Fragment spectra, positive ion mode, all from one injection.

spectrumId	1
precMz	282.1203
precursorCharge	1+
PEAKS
282.120: 999 precursor
208.083: 941 C8H10N5O2+
164.057: 624 C6H6N5O+
236.078: 502 C9H10N5O3+
192.052: 118 C7H6N5O2+
238.094: 43 C9H12N5O3+
153.041: 34
196.083: 21
Annotation: Ion C11H16N5O4+, likely [M+H]+ of C11H15N5O4; structure open. Elutes at 0.7 min.

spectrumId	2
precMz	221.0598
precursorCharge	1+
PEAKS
221.059: 999 precursor
186.090: 590 C10H10N4+•
185.082: 208 C10H9N4+
108.068: 60 C6H8N2+•
107.060: 21
179.107: 20
169.064: 20
204.032: 16
203.107: 13
Annotation: Ion C10H10ClN4+, likely [M+H]+ of C10H9ClN4; structure open. Elutes at 0.7 min.
Structure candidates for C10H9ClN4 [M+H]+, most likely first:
  4-N-(6-chloropyridazin-3-yl)benzene-1,4-diamine, Nc1ccc(Nc2ccc(Cl)nn2)cc1, p=0.29
  4-N-(5-chloropyrimidin-2-yl)benzene-1,4-diamine, Nc1ccc(Nc2ncc(Cl)cn2)cc1, p=0.04
  Nc1ccc(Nc2nccc(Cl)n2)cc1 (in silico), p=0.03
  other, p=0.64

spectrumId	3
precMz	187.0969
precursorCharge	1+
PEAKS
141.091: 999 C8H13O2+
81.070: 618 C6H9+
99.081: 439 C6H11O+
109.065: 377 C7H9O+
123.081: 327 C8H11O+
127.076: 282 C7H11O2+
169.086: 249 C9H13O3+
97.065: 215 C6H9O+
187.095: 200 precursor
95.086: 195 C7H11+
151.076: 137 C9H11O2+
125.060: 83 C7H9O2+
113.096: 81 C7H13O+
79.055: 76 C6H7+
Annotation: Composition C9H15O4+; not identified further. Elutes at 0.7 min.

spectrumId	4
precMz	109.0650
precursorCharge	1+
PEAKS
109.065: 999 precursor
81.070: 448 C6H9+
79.055: 372 C6H7+
81.034: 145 C5H5O+
91.054: 40 C7H7+
94.042: 28
95.049: 20 C6H7O+
107.049: 15
Annotation: Composition C7H9O+; not identified further. Elutes at 0.7 min.

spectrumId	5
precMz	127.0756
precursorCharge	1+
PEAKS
81.070: 999 C6H9+
109.065: 813 C7H9O+
127.076: 567 precursor
99.081: 342 C6H11O+
85.065: 334 C5H9O+
85.029: 304 C4H5O2+
109.029: 277
79.055: 256 C6H7+
81.034: 241 C5H5O+
83.049: 173 C5H7O+
99.044: 110 C5H7O2+
95.049: 41 C6H7O+
109.101: 37
84.960: 32
Annotation: Composition C7H11O2+; not identified further. Elutes at 0.7 min.

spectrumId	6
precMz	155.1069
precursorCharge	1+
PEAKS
155.107: 999 precursor
97.065: 931 C6H9O+
99.044: 529 C5H7O2+
95.086: 394 C7H11+
95.049: 364 C6H7O+
113.964: 340
109.065: 271 C7H9O+
137.096: 213 C9H13O+
111.044: 211 C6H7O2+
140.047: 201
113.096: 188 C7H13O+
109.101: 157 C8H13+
85.065: 153 C5H9O+
131.974: 141
Annotation: Composition C9H15O2+; not identified further. Elutes at 0.8 min.

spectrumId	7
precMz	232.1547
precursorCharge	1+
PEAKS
85.029: 999 C4H5O2+
232.155: 362 precursor
173.081: 165 C8H13O4+
188.071: 40
144.103: 37
86.097: 34
196.100: 32
87.044: 31
126.055: 30
100.076: 28
197.139: 27
99.044: 26
95.049: 26
98.068: 22
Annotation: CAR 4:0, C11H21NO4, [M+H]+; acylcarnitine by its class-specific fragments. Branching and the place of the chain on the backbone are not determined. Elutes at 0.8 min.

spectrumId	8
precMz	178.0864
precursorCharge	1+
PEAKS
178.087: 999 precursor
160.076: 175 C10H10NO+
119.049: 150 C8H7O+
136.076: 110 C8H10NO+
150.091: 55 C9H12NO+
91.054: 38 C7H7+
132.081: 36 C9H10N+
172.943: 33
163.063: 28 C9H9NO2+•
160.112: 20
146.061: 19 C9H8NO+
134.096: 14 C9H12N+
117.057: 11
107.073: 11
Annotation: Ion C10H12NO2+, likely [M+H]+ of C10H11NO2; structure open. Elutes at 0.8 min.
Structure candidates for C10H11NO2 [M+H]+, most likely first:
  5-Hydroxytryptophol, OCCc1c[nH]c2ccc(O)cc12, p=0.14
  other, p=0.86

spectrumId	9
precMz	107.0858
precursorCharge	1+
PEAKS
91.054: 999 C7H7+
107.086: 927 precursor
79.055: 596 C6H7+
105.070: 438
95.049: 61
92.062: 32
Annotation: Composition C8H11+; not identified further. Elutes at 0.8 min.

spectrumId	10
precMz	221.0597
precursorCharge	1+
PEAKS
221.059: 999 precursor
186.090: 500 C10H10N4+•
185.083: 184 C10H9N4+
108.068: 44
89.060: 37
161.097: 19
161.060: 16
179.107: 15
107.061: 14
169.064: 13
163.087: 13
203.106: 13
163.075: 12
170.072: 11
Annotation: Ion C10H10ClN4+, likely [M+H]+ of C10H9ClN4; structure open. Elutes at 0.8 min.
Structure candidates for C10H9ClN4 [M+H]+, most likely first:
  4-N-(6-chloropyridazin-3-yl)benzene-1,4-diamine, Nc1ccc(Nc2ccc(Cl)nn2)cc1, p=0.29
  4-N-(5-chloropyrimidin-2-yl)benzene-1,4-diamine, Nc1ccc(Nc2ncc(Cl)cn2)cc1, p=0.04
  Nc1ccc(Nc2nccc(Cl)n2)cc1 (in silico), p=0.03
  other, p=0.64

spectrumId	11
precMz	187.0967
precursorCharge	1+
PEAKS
141.091: 999 C8H13O2+
81.070: 579 C6H9+
99.081: 486 C6H11O+
109.065: 361 C7H9O+
123.081: 342 C8H11O+
127.076: 309 C7H11O2+
169.086: 262 C9H13O3+
95.086: 207 C7H11+
97.065: 155 C6H9O+
151.076: 120 C9H11O2+
79.055: 65 C6H7+
99.044: 58 C5H7O2+
85.065: 58 C5H9O+
113.096: 52 C7H13O+
Annotation: Ion C9H15O4+, likely [M+H]+ of C9H14O4; structure open. Elutes at 0.8 min.

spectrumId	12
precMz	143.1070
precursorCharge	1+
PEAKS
107.086: 999 C8H11+
85.065: 923 C5H9O+
125.096: 740 C8H13O+
97.101: 408 C7H13+
143.107: 366 precursor
83.049: 194 C5H7O+
83.086: 190 C6H11+
81.070: 80 C6H9+
79.055: 75 C6H7+
91.054: 26
105.070: 23
Annotation: Ion C8H15O2+, likely [M+H]+ of C8H14O2; structure open. Elutes at 0.8 min.

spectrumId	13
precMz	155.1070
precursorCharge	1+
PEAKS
155.107: 999 precursor
97.065: 820 C6H9O+
99.044: 506 C5H7O2+
95.086: 440 C7H11+
95.049: 357 C6H7O+
113.964: 352
109.065: 273 C7H9O+
140.047: 224
111.081: 218 C7H11O+
109.101: 202 C8H13+
137.096: 181 C9H13O+
85.065: 166 C5H9O+
93.070: 141 C7H9+
81.070: 133 C6H9+
Annotation: Ion C9H15O2+, likely [M+H]+ of C9H14O2; structure open. Elutes at 0.9 min.

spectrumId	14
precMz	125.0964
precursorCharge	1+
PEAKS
125.096: 999 precursor
107.086: 634 C8H11+
83.049: 423 C5H7O+
81.070: 134 C6H9+
79.055: 115 C6H7+
97.065: 73 C6H9O+
91.054: 63 C7H7+
105.070: 58
109.065: 37 C7H9O+
83.086: 36 C6H11+
97.101: 24
95.086: 14
Annotation: Composition C8H13O+; not identified further. Elutes at 0.9 min.

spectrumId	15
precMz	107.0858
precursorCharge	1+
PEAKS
91.054: 999 C7H7+
107.086: 927 precursor
79.055: 605 C6H7+
105.070: 426
95.049: 51
92.062: 30
Annotation: Composition C8H11+; not identified further. Elutes at 0.9 min.

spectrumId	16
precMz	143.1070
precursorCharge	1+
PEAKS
107.086: 999 C8H11+
85.065: 913 C5H9O+
125.096: 741 C8H13O+
97.101: 401 C7H13+
143.107: 317 precursor
83.049: 185 C5H7O+
83.086: 179 C6H11+
81.070: 90 C6H9+
79.055: 66 C6H7+
91.054: 26
105.070: 24
Annotation: Ion C8H15O2+, likely [M+H]+ of C8H14O2; structure open. Elutes at 0.9 min.

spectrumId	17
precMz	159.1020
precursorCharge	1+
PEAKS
99.044: 999 C5H7O2+
128.951: 112
146.961: 89
139.052: 88
131.086: 58
135.946: 51
153.956: 48
97.065: 43 C6H9O+
84.045: 43
85.048: 37
113.060: 32
90.948: 30
88.969: 28
126.044: 27
Annotation: Ion C8H15O3+, likely [M+H]+ of C8H14O3; structure open. Elutes at 0.9 min.
Structure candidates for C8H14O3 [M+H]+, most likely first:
  Propyl levulinate, CCCOC(=O)CCC(C)=O, p=0.20
  CC(=O)CCC(=O)CC(C)O (in silico), p=0.03
  other, p=0.77

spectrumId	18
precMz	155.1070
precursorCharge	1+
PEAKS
155.107: 999 precursor
97.065: 716 C6H9O+
99.044: 457 C5H7O2+
95.086: 362 C7H11+
113.964: 358
95.049: 345 C6H7O+
109.065: 279 C7H9O+
137.096: 190 C9H13O+
109.101: 185 C8H13+
111.081: 182 C7H11O+
140.047: 168
131.975: 150
85.065: 149 C5H9O+
93.070: 130 C7H9+
Annotation: Ion C9H15O2+, likely [M+H]+ of C9H14O2; structure open. Elutes at 1.0 min.

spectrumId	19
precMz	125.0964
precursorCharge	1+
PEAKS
125.096: 999 precursor
107.086: 599 C8H11+
83.049: 401 C5H7O+
81.070: 128 C6H9+
79.055: 116 C6H7+
97.065: 97 C6H9O+
91.054: 59 C7H7+
105.070: 47
109.065: 33 C7H9O+
83.086: 31 C6H11+
97.101: 22
95.086: 13
Annotation: Composition C8H13O+; not identified further. Class: Organooxygen compounds. Elutes at 1.0 min.

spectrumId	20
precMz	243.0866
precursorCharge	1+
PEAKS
155.071: 999 C8H11O3+
140.047: 956 C7H8O3+•
181.050: 899 C9H9O4+
207.066: 342 C11H11O4+
193.050: 326 C10H9O4+
165.055: 244 C9H9O3+
137.060: 238 C8H9O2+
243.086: 236 precursor
225.076: 188 C11H13O5+
180.042: 179 C9H8O4+•
195.066: 175 C10H11O4+
123.044: 161 C7H7O2+
133.029: 149 C8H5O2+
179.070: 136 C10H11O3+
Annotation: Ion C11H15O6+, likely [M+H]+ of C11H14O6; structure open. Elutes at 1.0 min.
Structure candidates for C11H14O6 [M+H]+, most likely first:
  2,3-dihydroxy-1-(4-hydroxy-3,5-dimethoxyphenyl)propan-1-one, COc1cc(C(=O)C(O)CO)cc(OC)c1O, p=0.48
  methyl 2-hydroxy-2-(4-hydroxy-3,5-dimethoxyphenyl)acetate, COC(=O)C(O)c1cc(OC)c(O)c(OC)c1, p=0.04
  other, p=0.48

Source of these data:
Source given for the study: Homo sapiens
MS platform: Q Exactive
Study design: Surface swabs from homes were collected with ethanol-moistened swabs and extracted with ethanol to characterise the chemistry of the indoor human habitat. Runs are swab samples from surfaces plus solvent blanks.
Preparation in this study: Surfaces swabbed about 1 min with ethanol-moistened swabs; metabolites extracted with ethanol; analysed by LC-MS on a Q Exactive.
Extract: ethanol
Setting: house
Material: surface swab
Study: Homechem LCMS data
